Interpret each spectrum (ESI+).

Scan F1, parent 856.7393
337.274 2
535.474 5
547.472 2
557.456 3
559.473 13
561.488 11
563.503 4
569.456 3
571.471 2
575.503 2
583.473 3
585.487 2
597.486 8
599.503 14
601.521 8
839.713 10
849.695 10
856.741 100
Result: The ion is C54H98NO6+. Retention time: 9.9 min.
Annotated peaks: 856.741 = C54H98NO6+ precursor | 839.713 = C54H95O6+ (loss of NH3) | 601.521 = C39H69O4+ | 599.503 = C39H67O4+ | 597.486 = C39H65O4+ | 585.487 = C38H65O4+ | 583.473 = C38H63O4+ | 575.503 = C37H67O4+ | 571.471 = C37H63O4+ | 569.456 = C37H61O4+ | 563.503 = C36H67O4+ | 561.488 = C36H65O4+ | 559.473 = C36H63O4+ | 557.456 = C36H61O4+ | 547.472 = C35H63O4+ | 337.274 = C21H37O3+

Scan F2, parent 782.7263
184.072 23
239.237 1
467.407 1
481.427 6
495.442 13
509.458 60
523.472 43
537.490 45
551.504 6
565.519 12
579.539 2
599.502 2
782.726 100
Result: Level 3: TG 45:0 | C48H92O6 | [M+NH4]+. Retention time: 10.2 min.
Annotated peaks: 782.726 = C48H96NO6+ precursor | 565.519 = C36H69O4+ | 551.504 = C35H67O4+ | 537.490 = C34H65O4+ | 523.472 = C33H63O4+ | 509.458 = C32H61O4+ | 495.442 = C31H59O4+ | 481.427 = C30H57O4+

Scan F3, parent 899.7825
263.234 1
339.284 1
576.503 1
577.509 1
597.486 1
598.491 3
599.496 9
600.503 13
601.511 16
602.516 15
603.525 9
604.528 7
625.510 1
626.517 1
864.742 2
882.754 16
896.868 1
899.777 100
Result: The ion is C56H103N2O6+. This ion alone may not settle the call. Retention time: 10.1 min.
Annotated peaks: 899.777 = C56H103N2O6+ precursor | 882.754 = C56H100NO6+ (loss of NH3) | 864.742 = C56H98NO5+ (loss of H2O + NH3) | 626.517 = C40H68NO4+ | 625.510 = C36H69N2O6+ | 604.528 = C38H70NO4+ | 603.525 = C34H71N2O6+ | 602.516 = C38H68NO4+ | 601.511 = C34H69N2O6+ | 599.496 = C34H67N2O6+ | 263.234 = C13H31N2O3+

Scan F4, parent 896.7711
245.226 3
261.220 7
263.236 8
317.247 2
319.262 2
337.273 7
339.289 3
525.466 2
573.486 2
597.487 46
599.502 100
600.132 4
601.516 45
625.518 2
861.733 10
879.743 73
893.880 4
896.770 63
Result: [M+NH4]+ of TG 54:6, C57H98O6 (rule-based lipid annotation). Retention time: 10.0 min.
Annotated peaks: 896.770 = C57H102NO6+ precursor | 879.743 = C57H99O6+ (loss of NH3) | 861.733 = C57H97O5+ (loss of H2O + NH3) | 601.516 = C39H69O4+ | 599.502 = C39H67O4+ | 597.487 = C39H65O4+ | 337.273 = C21H37O3+ | 263.236 = C18H31O+ | 261.220 = C18H29O+

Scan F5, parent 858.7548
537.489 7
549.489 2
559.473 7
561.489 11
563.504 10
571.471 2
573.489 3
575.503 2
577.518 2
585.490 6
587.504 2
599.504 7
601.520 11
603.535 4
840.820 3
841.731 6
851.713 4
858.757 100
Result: Level 3: TG 51:4 | C54H96O6 | [M+NH4]+. Retention time: 10.2 min.
Annotated peaks: 858.757 = C54H100NO6+ precursor | 841.731 = C54H97O6+ (loss of NH3) | 603.535 = C39H71O4+ | 601.520 = C39H69O4+ | 599.504 = C39H67O4+ | 587.504 = C38H67O4+ | 585.490 = C38H65O4+ | 577.518 = C37H69O4+ | 575.503 = C37H67O4+ | 573.489 = C37H65O4+ | 571.471 = C37H63O4+ | 563.504 = C36H67O4+ | 561.489 = C36H65O4+ | 559.473 = C36H63O4+ | 549.489 = C35H65O4+ | 537.489 = C34H65O4+

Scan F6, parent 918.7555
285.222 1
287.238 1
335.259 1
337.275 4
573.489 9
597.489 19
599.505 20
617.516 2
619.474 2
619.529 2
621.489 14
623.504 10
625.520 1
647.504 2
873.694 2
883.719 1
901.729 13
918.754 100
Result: The ion is C59H100NO6+. Class: Glycerolipids. Retention time: 9.8 min.
Annotated peaks: 918.754 = C59H100NO6+ precursor | 901.729 = C59H97O6+ (loss of NH3) | 883.719 = C59H95O5+ (loss of H2O + NH3) | 873.694 = C57H93O6+ (loss of C2H7N) | 647.504 = C43H67O4+ | 623.504 = C41H67O4+ | 621.489 = C41H65O4+ | 619.529 = C39H71O5+ | 619.474 = C41H63O4+ | 573.489 = C37H65O4+ | 337.275 = C21H37O3+ | 335.259 = C21H35O3+ | 287.238 = C20H31O+ | 285.222 = C20H29O+

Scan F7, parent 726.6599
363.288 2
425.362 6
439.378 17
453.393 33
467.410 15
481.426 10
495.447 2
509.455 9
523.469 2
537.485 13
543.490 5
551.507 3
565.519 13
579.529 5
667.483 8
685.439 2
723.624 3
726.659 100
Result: Lipid: TG 41:0 (C44H84O6, [M+NH4]+). Retention time: 9.7 min.
Annotated peaks: 726.659 = C44H88NO6+ precursor | 565.519 = C36H69O4+ | 537.485 = C34H65O4+ | 523.469 = C33H63O4+ | 509.455 = C32H61O4+ | 481.426 = C30H57O4+ | 467.410 = C29H55O4+ | 453.393 = C28H53O4+ | 439.378 = C27H51O4+ | 425.362 = C26H49O4+ | 363.288 = C23H39O3+

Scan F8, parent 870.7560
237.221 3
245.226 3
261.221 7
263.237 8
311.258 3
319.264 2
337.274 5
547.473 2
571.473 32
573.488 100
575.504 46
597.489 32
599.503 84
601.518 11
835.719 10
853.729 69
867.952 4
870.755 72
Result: Level 3: TG 52:5 | C55H96O6 | [M+NH4]+. Retention time: 10.0 min.
Annotated peaks: 870.755 = C55H100NO6+ precursor | 853.729 = C55H97O6+ (loss of NH3) | 835.719 = C55H95O5+ (loss of H2O + NH3) | 601.518 = C39H69O4+ | 599.503 = C39H67O4+ | 597.489 = C39H65O4+ | 575.504 = C37H67O4+ | 573.488 = C37H65O4+ | 571.473 = C37H63O4+ | 337.274 = C21H37O3+ | 263.237 = C18H31O+ | 261.221 = C18H29O+

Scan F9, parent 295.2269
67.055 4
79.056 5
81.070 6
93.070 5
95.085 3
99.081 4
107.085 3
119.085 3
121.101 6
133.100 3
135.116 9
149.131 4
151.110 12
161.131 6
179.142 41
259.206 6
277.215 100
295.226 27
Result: The ion is C18H31O3+. Retention time: 9.5 min.
Annotated peaks: 295.226 = C18H31O3+ precursor | 277.215 = C18H29O2+ (loss of H2O) | 259.206 = C18H27O+ (loss of 2 H2O) | 179.142 = C12H19O+ | 161.131 = C12H17+ | 151.110 = C10H15O+ | 135.116 = C10H15+ | 121.101 = C9H13+ | 93.070 = C7H9+ | 81.070 = C6H9+

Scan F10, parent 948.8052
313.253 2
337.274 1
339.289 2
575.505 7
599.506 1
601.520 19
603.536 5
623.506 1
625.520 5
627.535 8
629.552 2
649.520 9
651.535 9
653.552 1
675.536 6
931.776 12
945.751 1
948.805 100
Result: The ion is C61H106NO6+. Retention time: 10.2 min.
Annotated peaks: 948.805 = C61H106NO6+ precursor | 931.776 = C61H103O6+ (loss of NH3) | 675.536 = C45H71O4+ | 653.552 = C43H73O4+ | 651.535 = C43H71O4+ | 649.520 = C43H69O4+ | 627.535 = C41H71O4+ | 625.520 = C41H69O4+ | 339.289 = C21H39O3+ | 337.274 = C21H37O3+ | 313.253 = C22H33O+

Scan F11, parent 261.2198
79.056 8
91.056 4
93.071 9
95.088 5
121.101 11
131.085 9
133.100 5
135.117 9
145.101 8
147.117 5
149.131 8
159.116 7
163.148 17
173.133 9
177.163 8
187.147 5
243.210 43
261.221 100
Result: The ion is C18H29O+. Retention time: 10.3 min.
Annotated peaks: 261.221 = C18H29O+ precursor | 243.210 = C18H27+ (loss of H2O) | 187.147 = C14H19+ (loss of C4H10O) | 177.163 = C13H21+ (loss of C5H8O) | 173.133 = C13H17+ (loss of C5H12O) | 163.148 = C12H19+ (loss of C6H10O) | 159.116 = C12H15+ | 149.131 = C11H17+ | 147.117 = C11H15+ | 145.101 = C11H13+ | 135.117 = C10H15+ | 133.100 = C10H13+ | 131.085 = C10H11+ | 121.101 = C9H13+

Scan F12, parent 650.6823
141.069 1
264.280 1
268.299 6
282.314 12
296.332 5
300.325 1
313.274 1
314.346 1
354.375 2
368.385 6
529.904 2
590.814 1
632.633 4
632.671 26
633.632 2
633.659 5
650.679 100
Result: Likely formula C43H87NO2 ([M+H]+, ion C43H88NO2+). Retention time: 9.5 min.
Ranked candidates for C43H87NO2 [M+H]+: CCCCCCCCCCCCCCCCCCCCCCCC(=O)NC(CC)C(O)CCCCCCCCCCCCCCC (in silico): 8% | CCCCCCCCCCCCCCCCCCCCCCCC(=O)NC(C)C(O)CCCCCCCCCCCCCCCC (in silico): 7% | not listed: 85%
Annotated peaks: 650.679 = C43H88NO2+ precursor | 632.671 = C43H86NO+ (loss of H2O) | 296.332 = C20H42N+ | 282.314 = C19H40N+ | 268.299 = C18H38N+

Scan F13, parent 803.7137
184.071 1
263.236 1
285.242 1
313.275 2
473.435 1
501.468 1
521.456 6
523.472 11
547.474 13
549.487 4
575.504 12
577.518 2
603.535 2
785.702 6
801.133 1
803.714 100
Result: Likely formula C51H94O6 ([M+H]+, ion C51H95O6+). Retention time: 10.1 min.
Annotated peaks: 803.714 = C51H95O6+ precursor | 785.702 = C51H93O5+ (loss of H2O) | 603.535 = C39H71O4+ | 577.518 = C37H69O4+ | 575.504 = C37H67O4+ | 549.487 = C35H65O4+ | 547.474 = C35H63O4+ | 523.472 = C33H63O4+ | 521.456 = C33H61O4+ | 501.468 = C34H61O2+ | 473.435 = C32H57O2+ | 313.275 = C19H37O3+ | 285.242 = C17H33O3+ | 263.236 = C18H31O+

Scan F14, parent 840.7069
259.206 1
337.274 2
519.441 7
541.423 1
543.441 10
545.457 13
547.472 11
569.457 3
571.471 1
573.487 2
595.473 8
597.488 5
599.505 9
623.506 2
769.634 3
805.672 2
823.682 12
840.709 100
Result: [M+NH4]+ of TG 50:6, C53H90O6 (rule-based lipid annotation). Retention time: 9.6 min.
Annotated peaks: 840.709 = C53H94NO6+ precursor | 823.682 = C53H91O6+ (loss of NH3) | 805.672 = C53H89O5+ (loss of H2O + NH3) | 769.634 = C49H85O6+ (loss of C4H9N) | 623.506 = C37H69NO6+• | 599.505 = C39H67O4+ | 597.488 = C39H65O4+ | 595.473 = C39H63O4+ | 573.487 = C37H65O4+ | 571.471 = C37H63O4+ | 569.457 = C37H61O4+ | 547.472 = C35H63O4+ | 545.457 = C35H61O4+ | 543.441 = C35H59O4+ | 541.423 = C35H57O4+ | 519.441 = C33H59O4+ | 337.274 = C21H37O3+ | 259.206 = C18H27O+

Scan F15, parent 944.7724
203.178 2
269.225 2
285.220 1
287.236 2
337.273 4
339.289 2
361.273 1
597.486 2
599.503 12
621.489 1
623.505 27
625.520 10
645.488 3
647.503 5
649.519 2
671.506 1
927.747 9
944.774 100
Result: The ion is C61H102NO6+. Retention time: 9.9 min.
Annotated peaks: 944.774 = C61H102NO6+ precursor | 927.747 = C61H99O6+ (loss of NH3) | 649.519 = C43H69O4+ | 647.503 = C43H67O4+ | 645.488 = C43H65O4+ | 625.520 = C41H69O4+ | 621.489 = C41H65O4+ | 599.503 = C39H67O4+ | 597.486 = C39H65O4+ | 339.289 = C21H39O3+ | 337.273 = C21H37O3+ | 287.236 = C20H31O+ | 269.225 = C20H29+ | 203.178 = C15H23+

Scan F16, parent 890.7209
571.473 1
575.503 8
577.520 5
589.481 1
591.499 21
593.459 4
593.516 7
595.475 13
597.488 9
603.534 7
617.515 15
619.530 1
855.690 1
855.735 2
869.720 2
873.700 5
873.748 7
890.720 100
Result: The ion is C57H96NO6+. Retention time: 9.5 min.
Annotated peaks: 890.720 = C57H96NO6+ precursor | 873.700 = C57H93O6+ (loss of NH3) | 619.530 = C39H71O5+ | 603.534 = C39H71O4+ | 597.488 = C39H65O4+ | 595.475 = C35H65NO6+• | 593.459 = C39H61O4+ | 591.499 = C37H67O5+ | 589.481 = C37H65O5+ | 575.503 = C37H67O4+

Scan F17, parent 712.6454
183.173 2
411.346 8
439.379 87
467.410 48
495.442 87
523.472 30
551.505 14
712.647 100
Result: Lipid: TG 40:0 (C43H82O6, [M+NH4]+). Only the total of carbons and double bonds is known. Retention time: 9.5 min.
Annotated peaks: 712.647 = C43H86NO6+ precursor | 551.505 = C35H67O4+ | 523.472 = C33H63O4+ | 495.442 = C31H59O4+ | 467.410 = C29H55O4+ | 439.379 = C27H51O4+ | 411.346 = C25H47O4+

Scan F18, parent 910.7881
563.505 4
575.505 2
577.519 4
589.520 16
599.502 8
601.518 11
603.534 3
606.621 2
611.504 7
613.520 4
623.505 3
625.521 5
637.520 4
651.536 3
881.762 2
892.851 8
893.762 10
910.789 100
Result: The ion is C58H104NO6+. Retention time: 10.2 min.
Annotated peaks: 910.789 = C58H104NO6+ precursor | 893.762 = C58H101O6+ (loss of NH3) | 881.762 = C57H101O6+ (loss of CH3N) | 651.536 = C43H71O4+ | 637.520 = C42H69O4+ | 625.521 = C41H69O4+ | 623.505 = C41H67O4+ | 613.520 = C40H69O4+ | 611.504 = C40H67O4+ | 606.621 = C40H80NO2+ | 603.534 = C39H71O4+ | 601.518 = C39H69O4+ | 599.502 = C39H67O4+ | 577.519 = C37H69O4+

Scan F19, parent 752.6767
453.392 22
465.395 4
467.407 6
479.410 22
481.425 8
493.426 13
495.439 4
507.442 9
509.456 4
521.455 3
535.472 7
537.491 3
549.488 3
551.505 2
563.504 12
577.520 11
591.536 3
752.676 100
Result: [M+NH4]+ of TG 43:1, C46H86O6 (rule-based lipid annotation). Retention time: 9.7 min.
Annotated peaks: 752.676 = C46H90NO6+ precursor | 591.536 = C38H71O4+ | 577.520 = C37H69O4+ | 563.504 = C36H67O4+ | 551.505 = C35H67O4+ | 549.488 = C35H65O4+ | 535.472 = C34H63O4+ | 521.455 = C33H61O4+ | 509.456 = C32H61O4+ | 507.442 = C32H59O4+ | 495.439 = C31H59O4+ | 493.426 = C31H57O4+ | 481.425 = C30H57O4+ | 479.410 = C30H55O4+ | 467.407 = C29H55O4+ | 465.395 = C29H53O4+ | 453.392 = C28H53O4+

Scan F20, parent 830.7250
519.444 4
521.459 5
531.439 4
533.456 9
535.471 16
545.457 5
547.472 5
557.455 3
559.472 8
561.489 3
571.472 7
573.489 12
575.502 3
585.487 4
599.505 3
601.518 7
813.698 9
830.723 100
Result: Level 3: TG 49:4 | C52H92O6 | [M+NH4]+. Retention time: 9.9 min.
Annotated peaks: 830.723 = C52H96NO6+ precursor | 813.698 = C52H93O6+ (loss of NH3) | 601.518 = C39H69O4+ | 599.505 = C39H67O4+ | 585.487 = C38H65O4+ | 575.502 = C37H67O4+ | 573.489 = C37H65O4+ | 571.472 = C37H63O4+ | 561.489 = C36H65O4+ | 559.472 = C36H63O4+ | 557.455 = C36H61O4+ | 547.472 = C35H63O4+ | 545.457 = C35H61O4+ | 535.471 = C34H63O4+ | 533.456 = C34H61O4+ | 531.439 = C34H59O4+ | 521.459 = C33H61O4+

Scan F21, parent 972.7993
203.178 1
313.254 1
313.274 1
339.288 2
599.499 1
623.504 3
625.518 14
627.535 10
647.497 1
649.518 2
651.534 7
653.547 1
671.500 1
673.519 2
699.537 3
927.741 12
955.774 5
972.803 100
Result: Lipid: TG 60:10 (C63H102O6, [M+NH4]+). Retention time: 10.2 min.
Annotated peaks: 972.803 = C63H106NO6+ precursor | 955.774 = C63H103O6+ (loss of NH3) | 927.741 = C61H99O6+ (loss of C2H7N) | 699.537 = C47H71O4+ | 673.519 = C45H69O4+ | 671.500 = C45H67O4+ | 653.547 = C43H73O4+ | 651.534 = C43H71O4+ | 649.518 = C43H69O4+ | 627.535 = C41H71O4+ | 625.518 = C41H69O4+ | 623.504 = C41H67O4+ | 599.499 = C39H67O4+ | 339.288 = C21H39O3+ | 313.274 = C19H37O3+ | 203.178 = C15H23+

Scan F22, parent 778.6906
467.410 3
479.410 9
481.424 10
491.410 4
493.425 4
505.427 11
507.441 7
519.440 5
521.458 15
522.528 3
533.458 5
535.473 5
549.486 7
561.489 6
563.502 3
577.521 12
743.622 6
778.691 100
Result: triacylglycerol; TG 45:2; C48H88O6; [M+NH4]+. Retention time: 9.8 min.
Annotated peaks: 778.691 = C48H92NO6+ precursor | 577.521 = C37H69O4+ | 563.502 = C36H67O4+ | 561.489 = C36H65O4+ | 549.486 = C35H65O4+ | 535.473 = C34H63O4+ | 533.458 = C34H61O4+ | 521.458 = C33H61O4+ | 519.440 = C33H59O4+ | 507.441 = C32H59O4+ | 505.427 = C32H57O4+ | 493.425 = C31H57O4+ | 491.410 = C31H55O4+ | 481.424 = C30H57O4+ | 479.410 = C30H55O4+ | 467.410 = C29H55O4+

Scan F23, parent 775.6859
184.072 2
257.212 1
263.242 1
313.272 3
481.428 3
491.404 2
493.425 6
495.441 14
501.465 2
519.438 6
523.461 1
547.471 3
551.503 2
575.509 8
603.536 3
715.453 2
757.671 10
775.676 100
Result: Likely formula C49H90O6 ([M+H]+, ion C49H91O6+). Retention time: 9.9 min.
Annotated peaks: 775.676 = C49H91O6+ precursor | 757.671 = C49H89O5+ (loss of H2O) | 603.536 = C39H71O4+ | 551.503 = C35H67O4+ | 547.471 = C35H63O4+ | 519.438 = C33H59O4+ | 501.465 = C34H61O2+ | 495.441 = C31H59O4+ | 493.425 = C31H57O4+ | 313.272 = C19H37O3+ | 257.212 = C15H29O3+ | 184.072 = C9H12O4+•

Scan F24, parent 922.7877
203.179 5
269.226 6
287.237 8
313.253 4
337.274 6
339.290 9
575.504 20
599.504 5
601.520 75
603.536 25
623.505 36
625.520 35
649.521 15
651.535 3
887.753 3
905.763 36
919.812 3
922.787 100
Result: The ion is C59H104NO6+. Retention time: 10.2 min.
Annotated peaks: 922.787 = C59H104NO6+ precursor | 905.763 = C59H101O6+ (loss of NH3) | 649.521 = C43H69O4+ | 625.520 = C41H69O4+ | 623.505 = C41H67O4+ | 599.504 = C39H67O4+ | 339.290 = C21H39O3+ | 337.274 = C21H37O3+ | 313.253 = C22H33O+ | 287.237 = C20H31O+ | 269.226 = C20H29+ | 203.179 = C15H23+

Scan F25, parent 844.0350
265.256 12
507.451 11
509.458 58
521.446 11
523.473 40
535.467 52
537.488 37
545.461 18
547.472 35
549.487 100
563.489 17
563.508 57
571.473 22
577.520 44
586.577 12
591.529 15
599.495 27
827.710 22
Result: Not annotated. Retention time: 10.2 min.

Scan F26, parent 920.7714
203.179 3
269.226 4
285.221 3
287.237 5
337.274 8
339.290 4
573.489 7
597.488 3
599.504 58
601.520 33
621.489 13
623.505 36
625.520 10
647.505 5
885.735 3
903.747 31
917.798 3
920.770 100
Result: The ion is C59H102NO6+. Retention time: 10.0 min.
Annotated peaks: 920.770 = C59H102NO6+ precursor | 903.747 = C59H99O6+ (loss of NH3) | 885.735 = C59H97O5+ (loss of H2O + NH3) | 647.505 = C43H67O4+ | 625.520 = C41H69O4+ | 623.505 = C41H67O4+ | 621.489 = C41H65O4+ | 601.520 = C39H69O4+ | 597.488 = C39H65O4+ | 573.489 = C37H65O4+ | 339.290 = C21H39O3+ | 337.274 = C21H37O3+ | 287.237 = C20H31O+ | 285.221 = C20H29O+ | 269.226 = C20H29+ | 203.179 = C15H23+

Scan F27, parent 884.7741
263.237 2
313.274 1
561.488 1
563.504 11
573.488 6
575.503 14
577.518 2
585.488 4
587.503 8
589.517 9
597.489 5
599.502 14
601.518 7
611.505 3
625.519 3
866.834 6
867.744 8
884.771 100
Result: [M+NH4]+ of TG 53:5, C56H98O6 (rule-based lipid annotation). Retention time: 10.2 min.
Annotated peaks: 884.771 = C56H102NO6+ precursor | 867.744 = C56H99O6+ (loss of NH3) | 625.519 = C41H69O4+ | 611.505 = C40H67O4+ | 601.518 = C39H69O4+ | 599.502 = C39H67O4+ | 597.489 = C39H65O4+ | 589.517 = C38H69O4+ | 587.503 = C38H67O4+ | 585.488 = C38H65O4+ | 577.518 = C37H69O4+ | 575.503 = C37H67O4+ | 573.488 = C37H65O4+ | 563.504 = C36H67O4+ | 561.488 = C36H65O4+ | 313.274 = C19H37O3+ | 263.237 = C18H31O+

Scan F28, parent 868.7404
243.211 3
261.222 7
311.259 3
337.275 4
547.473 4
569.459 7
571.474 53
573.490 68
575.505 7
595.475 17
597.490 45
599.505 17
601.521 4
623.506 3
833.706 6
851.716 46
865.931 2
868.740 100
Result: Level 3: TG 52:6 | C55H94O6 | [M+NH4]+. Retention time: 9.8 min.
Annotated peaks: 868.740 = C55H98NO6+ precursor | 601.521 = C39H69O4+ | 599.505 = C39H67O4+ | 573.490 = C37H65O4+ | 571.474 = C37H63O4+ | 547.473 = C35H63O4+ | 337.275 = C21H37O3+ | 261.222 = C18H29O+

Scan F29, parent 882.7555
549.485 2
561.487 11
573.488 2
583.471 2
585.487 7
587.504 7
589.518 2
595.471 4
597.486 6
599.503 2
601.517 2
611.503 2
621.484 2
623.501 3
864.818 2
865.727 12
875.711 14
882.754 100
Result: [M+NH4]+ of TG 53:6, C56H96O6 (rule-based lipid annotation). Only the total of carbons and double bonds is known. Retention time: 10.0 min.
Annotated peaks: 882.754 = C56H100NO6+ precursor | 865.727 = C56H97O6+ (loss of NH3) | 623.501 = C41H67O4+ | 611.503 = C40H67O4+ | 601.517 = C39H69O4+ | 599.503 = C39H67O4+ | 597.486 = C39H65O4+ | 595.471 = C39H63O4+ | 589.518 = C38H69O4+ | 587.504 = C38H67O4+ | 585.487 = C38H65O4+ | 583.471 = C38H63O4+ | 573.488 = C37H65O4+ | 561.487 = C36H65O4+ | 549.485 = C35H65O4+

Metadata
Run type: pooled QC
Method: QTOF positive mode
Data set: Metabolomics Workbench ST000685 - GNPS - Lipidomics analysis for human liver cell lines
